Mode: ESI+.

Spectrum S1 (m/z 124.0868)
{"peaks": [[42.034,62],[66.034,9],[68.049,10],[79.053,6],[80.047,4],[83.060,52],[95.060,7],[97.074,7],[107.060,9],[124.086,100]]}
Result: The ion is C6H10N3+. (p = 1.00). RT = 2610 s.
Peaks: m/z 42.034 C2H4N+ loss of C4H6N2; m/z 66.034 C4H4N+ loss of C2H6N2; m/z 68.049 C4H6N+ loss of C2H4N2; m/z 83.060 C4H7N2+ loss of C2H3N; m/z 95.060 C5H7N2+ loss of CH3N; m/z 107.060 C6H7N2+ loss of NH3; m/z 124.086 C6H10N3+ (precursor)

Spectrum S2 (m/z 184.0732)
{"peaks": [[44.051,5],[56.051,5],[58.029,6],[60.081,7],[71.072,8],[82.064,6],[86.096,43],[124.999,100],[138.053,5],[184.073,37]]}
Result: The ion is C5H15NO4P+. (p = 1.00). RT = 2683 s.
Peaks: m/z 58.029 C2H4NO+ loss of C3H11O3P; m/z 60.081 C3H10N+ loss of C2H5O4P; m/z 86.096 C5H12N+ loss of H3PO4; m/z 124.999 C2H6O4P+ loss of C3H9N; m/z 184.073 C5H15NO4P+ (precursor)

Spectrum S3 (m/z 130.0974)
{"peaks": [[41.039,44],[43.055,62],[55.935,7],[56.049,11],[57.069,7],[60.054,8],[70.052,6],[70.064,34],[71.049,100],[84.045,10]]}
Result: Likely formula C5H11N3O ([M+H]+, ion C5H12N3O+). (p = 0.93). RT = 2673 s.
Candidates, with the chance of each: 34% 4-guanidinobutanal, N=C(N)NCCCC=O as [M+H]+; 11% 1-(diaminomethylidene)pyrrolidin-1-ium-2-ol, NC(N)=[N+]1CCCC1O as [M+H]+; 55% other
Peaks: m/z 41.039 C3H5+ loss of C2H7N3O; m/z 43.055 C3H7+ loss of C2H5N3O; m/z 56.049 C3H6N+ loss of C2H6N2O; m/z 57.069 C4H9+ loss of CH3N3O; m/z 70.064 C4H8N+ loss of CH4N2O; m/z 71.049 C4H7O+ loss of CH5N3; m/z 84.045 C4H6NO+ loss of CH6N2

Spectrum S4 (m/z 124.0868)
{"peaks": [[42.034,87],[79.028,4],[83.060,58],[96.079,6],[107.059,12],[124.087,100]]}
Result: The ion is C6H10N3+. (p = 1.00). RT = 2612 s.
Peaks: m/z 42.034 C2H4N+ loss of C4H6N2; m/z 83.060 C4H7N2+ loss of C2H3N; m/z 107.059 C6H7N2+ loss of NH3; m/z 124.087 C6H10N3+ (precursor)

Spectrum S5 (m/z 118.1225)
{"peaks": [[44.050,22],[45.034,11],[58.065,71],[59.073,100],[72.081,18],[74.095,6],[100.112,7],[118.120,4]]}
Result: The ion is C6H16NO+. (p = 1.00). RT = 2668 s.
Peaks: m/z 44.050 C2H6N+ loss of C4H10O; m/z 45.034 C2H5O+ loss of C4H11N; m/z 58.065 C3H8N+ loss of C3H8O; m/z 72.081 C4H10N+ loss of C2H6O; m/z 74.095 C4H12N+ loss of C2H4O; m/z 100.112 C6H14N+ loss of H2O

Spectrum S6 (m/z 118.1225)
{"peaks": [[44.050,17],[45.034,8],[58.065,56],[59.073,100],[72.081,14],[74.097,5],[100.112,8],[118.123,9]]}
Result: The ion is C6H16NO+. (p = 1.00). RT = 2593 s.
Peaks: m/z 44.050 C2H6N+ loss of C4H10O; m/z 45.034 C2H5O+ loss of C4H11N; m/z 58.065 C3H8N+ loss of C3H8O; m/z 72.081 C4H10N+ loss of C2H6O; m/z 74.097 C4H12N+ loss of C2H4O; m/z 100.112 C6H14N+ loss of H2O; m/z 118.123 C6H16NO+ (precursor)

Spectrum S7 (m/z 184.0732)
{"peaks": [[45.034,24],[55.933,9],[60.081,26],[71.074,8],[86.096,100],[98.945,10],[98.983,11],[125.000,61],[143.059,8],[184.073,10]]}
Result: The ion is C5H15NO4P+. (p = 1.00). RT = 2718 s.
Peaks: m/z 45.034 C2H5O+ loss of C3H10NO3P; m/z 60.081 C3H10N+ loss of C2H5O4P; m/z 86.096 C5H12N+ loss of H3PO4; m/z 98.983 H4O4P+ loss of C5H11N; m/z 125.000 C2H6O4P+ loss of C3H9N; m/z 184.073 C5H15NO4P+ (precursor)

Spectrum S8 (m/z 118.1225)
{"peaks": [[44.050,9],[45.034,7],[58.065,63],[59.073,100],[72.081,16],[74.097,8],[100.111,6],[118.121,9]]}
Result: The ion is C6H16NO+. Class: Organonitrogen compounds. (p = 1.00). RT = 2598 s.
Peaks: m/z 44.050 C2H6N+ loss of C4H10O; m/z 45.034 C2H5O+ loss of C4H11N; m/z 58.065 C3H8N+ loss of C3H8O; m/z 72.081 C4H10N+ loss of C2H6O; m/z 74.097 C4H12N+ loss of C2H4O; m/z 100.111 C6H14N+ loss of H2O; m/z 118.121 C6H16NO+ (precursor)

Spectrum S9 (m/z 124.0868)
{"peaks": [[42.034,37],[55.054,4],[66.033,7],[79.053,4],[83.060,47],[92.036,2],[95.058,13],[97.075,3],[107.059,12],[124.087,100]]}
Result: The ion is C6H10N3+. (p = 1.00). RT = 2643 s.
Peaks: m/z 42.034 C2H4N+ loss of C4H6N2; m/z 55.054 C4H7+ loss of C2H3N3; m/z 66.033 C4H4N+ loss of C2H6N2; m/z 83.060 C4H7N2+ loss of C2H3N; m/z 97.075 C5H9N2+ loss of HCN; m/z 107.059 C6H7N2+ loss of NH3; m/z 124.087 C6H10N3+ (precursor)

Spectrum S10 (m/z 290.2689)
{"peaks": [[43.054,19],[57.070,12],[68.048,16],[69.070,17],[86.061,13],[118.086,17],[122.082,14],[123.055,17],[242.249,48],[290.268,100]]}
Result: The ion is C16H36NO3+. (p = 0.98). RT = 2649 s.
Candidates, with the chance of each: 14% 2-[2-hydroxyethyl(3-nonoxypropyl)amino]ethanol, CCCCCCCCCOCCCN(CCO)CCO as [M+H]+; 3% hydroxyhexadecanoate, CCCCCCCCCCCCCCC(O)C(=O)O as [M+NH4]+; 3% N,N-bis(2-hydroxyethyl)dodecan-1-amine oxide, CCCCCCCCCCCC[N+]([O-])(CCO)CCO as [M+H]+; 80% other
Peaks: m/z 43.054 C3H7+; m/z 57.070 C4H9+; m/z 69.070 C5H9+; m/z 118.086 C5H12NO2+ loss of C11H24O; m/z 122.082 C4H12NO3+ loss of C12H24; m/z 242.249 C15H32NO+ loss of CH4O2; m/z 290.268 C16H36NO3+ (precursor)

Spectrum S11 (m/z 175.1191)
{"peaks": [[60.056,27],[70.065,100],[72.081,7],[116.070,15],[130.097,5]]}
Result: [M+H]+, C6H14N4O2, N=C(N)NCCCC(N)C(=O)O, Arginine [level 2]. RT = 2728 s.
Peaks: m/z 70.065 C4H8N+ loss of C2H7N3O2; m/z 72.081 C4H10N+ loss of C2H5N3O2; m/z 116.070 C5H10NO2+ (piece *CCCC(N)C(=O)O); m/z 130.097 C5H12N3O+ loss of CH3NO

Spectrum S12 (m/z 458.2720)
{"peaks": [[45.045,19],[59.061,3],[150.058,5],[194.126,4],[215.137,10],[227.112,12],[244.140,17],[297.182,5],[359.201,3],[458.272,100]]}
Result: Likely formula C19H35N7O6 ([M+H]+, ion C19H36N7O6+). (p = 0.92). RT = 2591 s.
Candidates for C19H35N7O6 [M+H]+, with the chance of each: 16% CC(C)C(NC(=O)C1CCCN1C(=O)C(CCCNC(=N)N)NC(=O)C(N)CO)C(=O)O (in silico); 84% other
Peaks: m/z 59.061 C2H7N2+; m/z 244.140 C9H18N5O3+; m/z 458.272 C19H36N7O6+ (precursor)

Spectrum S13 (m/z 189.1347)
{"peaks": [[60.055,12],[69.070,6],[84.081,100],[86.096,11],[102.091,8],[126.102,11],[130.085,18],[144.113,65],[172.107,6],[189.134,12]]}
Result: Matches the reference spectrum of Homoarginine. Formula C7H16N4O2, ion [M+H]+, structure N=C(N)NCCCCC(N)C(=O)O. RT = 2635 s.
Peaks: m/z 69.070 C5H9+ loss of C2H8N4O2; m/z 84.081 C5H10N+ loss of C2H7N3O2; m/z 86.096 C5H12N+ loss of C2H5N3O2; m/z 102.091 C5H12NO+ loss of C2H5N3O; m/z 126.102 C6H12N3+ loss of CH5NO2; m/z 130.085 C6H12NO2+ (piece *CCCCC(N)C(=O)O); m/z 144.113 C6H14N3O+ loss of CH3NO; m/z 189.134 C7H17N4O2+ (precursor)

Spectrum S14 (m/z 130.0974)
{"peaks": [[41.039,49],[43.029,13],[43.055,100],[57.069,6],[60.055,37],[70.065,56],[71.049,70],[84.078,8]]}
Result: Likely formula C5H11N3O ([M+H]+, ion C5H12N3O+). (p = 0.93). RT = 2705 s.
Candidates, with the chance of each: 34% 4-guanidinobutanal, N=C(N)NCCCC=O as [M+H]+; 11% 1-(diaminomethylidene)pyrrolidin-1-ium-2-ol, NC(N)=[N+]1CCCC1O as [M+H]+; 55% other
Peaks: m/z 41.039 C3H5+ loss of C2H7N3O; m/z 43.055 C3H7+ loss of C2H5N3O; m/z 57.069 C4H9+ loss of CH3N3O; m/z 70.065 C4H8N+ loss of CH4N2O; m/z 71.049 C4H7O+ loss of CH5N3

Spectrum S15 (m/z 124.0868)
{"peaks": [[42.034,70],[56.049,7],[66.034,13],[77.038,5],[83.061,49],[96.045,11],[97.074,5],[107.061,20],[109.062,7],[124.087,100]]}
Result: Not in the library, but it fragments like 2,3,5-Trimethylpyrazine (Cc1cnc(C)c(C)n1) offset by +0.9952 = +N -CH. Ion C6H10N3+, neutral C6H9N3. The link is tentative. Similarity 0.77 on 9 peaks. RT = 2679 s.
Peaks: m/z 42.034 C2H4N+ loss of C4H6N2; m/z 56.049 C3H6N+ loss of C3H4N2; m/z 66.034 C4H4N+ loss of C2H6N2; m/z 83.061 C4H7N2+ loss of C2H3N; m/z 107.061 C6H7N2+ loss of NH3; m/z 124.087 C6H10N3+ (precursor)

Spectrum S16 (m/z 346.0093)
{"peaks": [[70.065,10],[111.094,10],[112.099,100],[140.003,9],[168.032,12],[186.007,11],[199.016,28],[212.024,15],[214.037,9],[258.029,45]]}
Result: No annotation. RT = 2721 s

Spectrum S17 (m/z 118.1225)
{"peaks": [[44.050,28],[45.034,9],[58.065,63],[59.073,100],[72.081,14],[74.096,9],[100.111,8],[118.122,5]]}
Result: The ion is C6H16NO+. (p = 1.00). RT = 2636 s.
Peaks: m/z 44.050 C2H6N+ loss of C4H10O; m/z 45.034 C2H5O+ loss of C4H11N; m/z 58.065 C3H8N+ loss of C3H8O; m/z 72.081 C4H10N+ loss of C2H6O; m/z 74.096 C4H12N+ loss of C2H4O; m/z 100.111 C6H14N+ loss of H2O; m/z 118.122 C6H16NO+ (precursor)

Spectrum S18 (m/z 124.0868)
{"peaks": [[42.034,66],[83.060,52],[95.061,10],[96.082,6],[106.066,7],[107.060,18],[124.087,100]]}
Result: The ion is C6H10N3+. (p = 1.00). RT = 2677 s.
Peaks: m/z 42.034 C2H4N+ loss of C4H6N2; m/z 83.060 C4H7N2+ loss of C2H3N; m/z 95.061 C5H7N2+ loss of CH3N; m/z 107.060 C6H7N2+ loss of NH3; m/z 124.087 C6H10N3+ (precursor)

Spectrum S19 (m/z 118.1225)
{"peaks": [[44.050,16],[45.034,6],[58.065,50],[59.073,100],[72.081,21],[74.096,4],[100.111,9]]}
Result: The ion is C6H16NO+. (p = 1.00). RT = 2632 s.
Peaks: m/z 44.050 C2H6N+ loss of C4H10O; m/z 45.034 C2H5O+ loss of C4H11N; m/z 58.065 C3H8N+ loss of C3H8O; m/z 72.081 C4H10N+ loss of C2H6O; m/z 74.096 C4H12N+ loss of C2H4O; m/z 100.111 C6H14N+ loss of H2O

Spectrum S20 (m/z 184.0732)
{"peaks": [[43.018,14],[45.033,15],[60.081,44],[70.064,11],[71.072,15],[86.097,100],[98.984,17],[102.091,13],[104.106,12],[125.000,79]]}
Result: The ion is C5H15NO4P+. (p = 1.00). RT = 2720 s.
Peaks: m/z 43.018 C2H3O+ loss of C3H12NO3P; m/z 45.033 C2H5O+ loss of C3H10NO3P; m/z 60.081 C3H10N+ loss of C2H5O4P; m/z 70.064 C4H8N+ loss of CH7O4P; m/z 86.097 C5H12N+ loss of H3PO4; m/z 98.984 H4O4P+ loss of C5H11N; m/z 102.091 C5H12NO+ loss of H3O3P; m/z 104.106 C5H14NO+ loss of HPO3; m/z 125.000 C2H6O4P+ loss of C3H9N

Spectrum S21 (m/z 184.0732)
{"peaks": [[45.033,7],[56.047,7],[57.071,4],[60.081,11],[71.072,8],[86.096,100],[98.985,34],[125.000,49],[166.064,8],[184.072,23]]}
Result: The ion is C5H15NO4P+. (p = 1.00). RT = 2681 s.
Peaks: m/z 45.033 C2H5O+ loss of C3H10NO3P; m/z 60.081 C3H10N+ loss of C2H5O4P; m/z 86.096 C5H12N+ loss of H3PO4; m/z 98.985 H4O4P+ loss of C5H11N; m/z 125.000 C2H6O4P+ loss of C3H9N; m/z 184.072 C5H15NO4P+ (precursor)

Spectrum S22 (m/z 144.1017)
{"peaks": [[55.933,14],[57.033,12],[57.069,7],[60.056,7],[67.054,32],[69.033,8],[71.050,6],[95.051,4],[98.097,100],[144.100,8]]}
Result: The ion is C7H14NO2+. (p = 1.00). RT = 2595 s.
Peaks: m/z 57.033 C3H5O+ loss of C4H9NO; m/z 57.069 C4H9+ loss of C3H5NO2; m/z 67.054 C5H7+ loss of C2H7NO2; m/z 69.033 C4H5O+ loss of C3H9NO; m/z 71.050 C4H7O+ loss of C3H7NO; m/z 98.097 C6H12N+ loss of CH2O2

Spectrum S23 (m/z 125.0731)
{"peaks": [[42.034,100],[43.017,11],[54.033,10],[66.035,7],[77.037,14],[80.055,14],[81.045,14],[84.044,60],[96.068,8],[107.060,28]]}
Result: The ion is C6H9N2O+. (p = 0.92). RT = 2616 s.
Peaks: m/z 42.034 C2H4N+ loss of C4H5NO; m/z 43.017 C2H3O+ loss of C4H6N2; m/z 54.033 C3H4N+ loss of C3H5NO; m/z 81.045 C4H5N2+ loss of C2H4O; m/z 84.044 C4H6NO+ loss of C2H3N; m/z 107.060 C6H7N2+ loss of H2O

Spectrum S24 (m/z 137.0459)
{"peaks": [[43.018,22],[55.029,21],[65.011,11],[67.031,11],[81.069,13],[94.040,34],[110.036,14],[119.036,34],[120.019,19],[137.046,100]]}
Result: Likely formula C5H4N4O ([M+H]+, ion C5H5N4O+). (p = 0.95). RT = 2628 s.
Candidates for C5H4N4O [M+H]+, with the chance of each: 39% Hypoxanthine, Oc1ncnc2nc[nH]c12; 7% 3H-pyrazolo[4,3-d]pyrimidin-7-ol, Oc1ncnc2c1N=NC2; 7% Allopurinol, Oc1ncnc2n[nH]cc12; 47% other
Peaks: m/z 43.018 C2H3O+ loss of C3H2N4; m/z 55.029 C2H3N2+ loss of C3H2N2O; m/z 94.040 C4H4N3+ loss of HNCO; m/z 110.036 C4H4N3O+ loss of HCN; m/z 137.046 C5H5N4O+ (precursor)

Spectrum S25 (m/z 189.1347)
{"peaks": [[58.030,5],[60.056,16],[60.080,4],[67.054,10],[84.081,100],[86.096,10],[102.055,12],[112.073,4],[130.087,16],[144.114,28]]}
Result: Level 3: C7H16N4O2 | [M+H]+ | Homoarginine or isomer | N=C(N)NCCCCC(N)C(=O)O. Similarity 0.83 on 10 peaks. RT = 2603 s.
Peaks: m/z 67.054 C5H7+ loss of C2H10N4O2; m/z 84.081 C5H10N+ loss of C2H7N3O2; m/z 86.096 C5H12N+ loss of C2H5N3O2; m/z 144.114 C6H14N3O+ loss of CH3NO

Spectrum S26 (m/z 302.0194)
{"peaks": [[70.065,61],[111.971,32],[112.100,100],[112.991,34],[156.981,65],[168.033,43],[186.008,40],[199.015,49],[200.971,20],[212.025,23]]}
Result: No annotation. RT = 2653 s

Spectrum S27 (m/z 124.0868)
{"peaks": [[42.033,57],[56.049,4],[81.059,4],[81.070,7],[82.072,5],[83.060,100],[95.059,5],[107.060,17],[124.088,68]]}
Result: The ion is C6H10N3+. (p = 1.00). RT = 2645 s.
Peaks: m/z 42.033 C2H4N+ loss of C4H6N2; m/z 56.049 C3H6N+ loss of C3H4N2; m/z 83.060 C4H7N2+ loss of C2H3N; m/z 107.060 C6H7N2+ loss of NH3; m/z 124.088 C6H10N3+ (precursor)

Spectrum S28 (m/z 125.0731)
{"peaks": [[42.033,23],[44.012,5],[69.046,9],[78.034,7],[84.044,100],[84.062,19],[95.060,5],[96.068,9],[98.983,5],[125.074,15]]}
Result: The ion is C6H9N2O+. (p = 0.91). RT = 2658 s.
Peaks: m/z 42.033 C2H4N+ loss of C4H5NO; m/z 69.046 C3H5N2+ loss of C3H4O; m/z 78.034 C5H4N+ loss of CH5NO; m/z 84.044 C4H6NO+ loss of C2H3N; m/z 95.060 C5H7N2+ loss of CH2O

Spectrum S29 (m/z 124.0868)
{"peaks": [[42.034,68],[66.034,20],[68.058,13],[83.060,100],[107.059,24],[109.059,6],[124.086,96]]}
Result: The ion is C6H10N3+. (p = 1.00). RT = 2579 s.
Peaks: m/z 42.034 C2H4N+ loss of C4H6N2; m/z 66.034 C4H4N+ loss of C2H6N2; m/z 83.060 C4H7N2+ loss of C2H3N; m/z 107.059 C6H7N2+ loss of NH3; m/z 124.086 C6H10N3+ (precursor)

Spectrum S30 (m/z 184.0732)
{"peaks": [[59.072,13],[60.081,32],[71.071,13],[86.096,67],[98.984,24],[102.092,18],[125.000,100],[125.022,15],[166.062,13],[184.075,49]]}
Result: The ion is C5H15NO4P+. Possibly formed in the source. (p = 0.91). RT = 2651 s.
Peaks: m/z 60.081 C3H10N+ loss of C2H5O4P; m/z 86.096 C5H12N+ loss of H3PO4; m/z 98.984 H4O4P+ loss of C5H11N; m/z 125.000 C2H6O4P+ loss of C3H9N; m/z 184.075 C5H15NO4P+ (precursor)

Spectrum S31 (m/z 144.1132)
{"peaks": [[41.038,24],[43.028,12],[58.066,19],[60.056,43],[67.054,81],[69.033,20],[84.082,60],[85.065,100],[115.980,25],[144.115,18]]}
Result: The ion is C6H14N3O+. Possibly formed in the source. (p = 1.00). RT = 2632 s.
Peaks: m/z 41.038 C3H5+ loss of C3H9N3O; m/z 58.066 C3H8N+ loss of C3H6N2O; m/z 67.054 C5H7+ loss of CH7N3O; m/z 69.033 C4H5O+ loss of C2H9N3; m/z 85.065 C5H9O+ loss of CH5N3

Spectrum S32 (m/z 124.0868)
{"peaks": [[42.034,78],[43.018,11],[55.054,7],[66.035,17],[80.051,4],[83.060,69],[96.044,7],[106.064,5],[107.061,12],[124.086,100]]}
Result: The ion is C6H10N3+. (p = 1.00). RT = 2711 s.
Peaks: m/z 42.034 C2H4N+ loss of C4H6N2; m/z 55.054 C4H7+ loss of C2H3N3; m/z 83.060 C4H7N2+ loss of C2H3N; m/z 107.061 C6H7N2+ loss of NH3; m/z 124.086 C6H10N3+ (precursor)

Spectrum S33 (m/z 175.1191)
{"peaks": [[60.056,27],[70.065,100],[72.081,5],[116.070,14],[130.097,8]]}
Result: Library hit: Arginine; C6H14N4O2; [M+H]+; N=C(N)NCCCC(N)C(=O)O. RT = 2696 s.
Peaks: m/z 70.065 C4H8N+ loss of C2H7N3O2; m/z 72.081 C4H10N+ loss of C2H5N3O2; m/z 116.070 C5H10NO2+ (piece *CCCC(N)C(=O)O); m/z 130.097 C5H12N3O+ loss of CH3NO

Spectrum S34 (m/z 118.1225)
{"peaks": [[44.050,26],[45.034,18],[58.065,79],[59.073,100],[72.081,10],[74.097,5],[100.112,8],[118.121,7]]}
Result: The ion is C6H16NO+. (p = 1.00). RT = 2667 s.
Peaks: m/z 44.050 C2H6N+ loss of C4H10O; m/z 45.034 C2H5O+ loss of C4H11N; m/z 58.065 C3H8N+ loss of C3H8O; m/z 72.081 C4H10N+ loss of C2H6O; m/z 74.097 C4H12N+ loss of C2H4O; m/z 100.112 C6H14N+ loss of H2O; m/z 118.121 C6H16NO+ (precursor)

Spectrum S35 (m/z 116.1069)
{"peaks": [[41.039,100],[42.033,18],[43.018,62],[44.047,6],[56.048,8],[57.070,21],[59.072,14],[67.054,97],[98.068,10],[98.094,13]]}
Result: The ion is C6H14NO+. (p = 1.00). RT = 2590 s.
Peaks: m/z 41.039 C3H5+ loss of C3H9NO; m/z 42.033 C2H4N+ loss of C4H10O; m/z 43.018 C2H3O+ loss of C4H11N; m/z 57.070 C4H9+ loss of C2H5NO; m/z 67.054 C5H7+ loss of CH7NO

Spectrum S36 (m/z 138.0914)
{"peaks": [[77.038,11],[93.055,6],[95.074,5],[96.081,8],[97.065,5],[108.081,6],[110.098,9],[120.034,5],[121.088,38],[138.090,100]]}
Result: The ion is C8H12NO+. (p = 1.00). RT = 2678 s.
Candidates, with the chance of each: 7% 2,4,6-Trimethylpyridine 1-oxide, Cc1cc(C)[n+]([O-])c(C)c1 as [M+H]+; 4% 1-hydroxy-2,4,5-trimethylpyridin-1-ium, Cc1cc(C)[n+](O)cc1C as [M]+; 4% 1-hydroxy-2,3,6-trimethylpyridin-1-ium, Cc1ccc(C)[n+](O)c1C as [M]+; 85% other
Peaks: m/z 77.038 C6H5+ loss of C2H7NO; m/z 96.081 C6H10N+ loss of C2H2O; m/z 97.065 C6H9O+ loss of C2H3N; m/z 108.081 C7H10N+ loss of CH2O; m/z 121.088 C8H11N+•; m/z 138.090 C8H12NO+ (precursor)

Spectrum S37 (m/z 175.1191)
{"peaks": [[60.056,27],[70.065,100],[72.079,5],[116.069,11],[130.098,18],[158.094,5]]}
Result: Putatively Arginine (C6H14N4O2, [M+H]+): C(=O)(O)C(N)CCCNC(=N)N. RT = 2664 s.
Peaks: m/z 70.065 C4H8N+ loss of C2H7N3O2; m/z 130.098 C5H12N3O+ loss of CH3NO

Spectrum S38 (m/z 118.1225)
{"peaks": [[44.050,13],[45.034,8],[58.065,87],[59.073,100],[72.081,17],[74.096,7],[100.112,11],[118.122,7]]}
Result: The ion is C6H16NO+. Class: Organonitrogen compounds. (p = 1.00). RT = 2700 s.
Peaks: m/z 44.050 C2H6N+ loss of C4H10O; m/z 45.034 C2H5O+ loss of C4H11N; m/z 58.065 C3H8N+ loss of C3H8O; m/z 72.081 C4H10N+ loss of C2H6O; m/z 74.096 C4H12N+ loss of C2H4O; m/z 100.112 C6H14N+ loss of H2O; m/z 118.122 C6H16NO+ (precursor)

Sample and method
Sample origin: Homo sapiens
MS platform: 6545 Q-TOF LC/MS
Dose: 10 uL injection
Data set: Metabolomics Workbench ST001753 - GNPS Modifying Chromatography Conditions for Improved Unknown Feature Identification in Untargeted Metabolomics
Keywords: GNPS
